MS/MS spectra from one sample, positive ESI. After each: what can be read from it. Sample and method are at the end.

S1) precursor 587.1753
339.1228=100(C20H19O5+)  283.0602=63(C16H11O5+)  271.0602=54(C15H11O5+)  255.0651=10(C15H11O4+)  153.0184=4(C7H5O4+)  69.0707=33(C5H9+)
Result: C29H31O13+; most likely C29H30O13 as [M+H]+. No structure assigned. Class: Isoflavonoids. Energy setting: 27.5.
Possible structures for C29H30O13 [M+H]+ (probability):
- 0.24 CC(C)=CCc1cc(-c2coc3cc(OC4OC(COC(=O)CC(=O)O)C(O)C(O)C4O)cc(O)c3c2=O)ccc1O (in silico)
- 0.76 other

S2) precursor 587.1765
339.1229=71(C20H19O5+)  283.0602=100(C16H11O5+)  259.0605=8(C14H11O5+)  79.0186=10(C5H3O+)
Result: C29H31O13+; most likely C29H30O13 as [M+H]+. No structure assigned. Energy setting: 27.5.

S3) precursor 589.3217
323.2594=24(C20H35O3+)  305.2478=48(C20H33O2+)  149.1324=25(C11H17+)  139.1118=24(C9H15O+)  123.1171=100(C9H15+)  121.1016=24(C9H13+)
109.1017=25(C8H13+)  107.0860=37(C8H11+)  97.1017=24(C7H13+)  95.0861=40(C7H11+)  93.0705=23(C7H9+)  81.0706=77(C6H9+)
69.0707=31(C5H9+)  67.0550=18(C5H7+)
Result: C29H49O12+; most likely C29H48O12 as [M+H]+. No structure assigned. Class: Prenol lipids. Energy setting: 27.5.

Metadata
Source given for the study: Ficus carica
Instrument: Q Exactive
Data set: Reference metabolome of Ficus carica, several tissues, redundant spectra removed
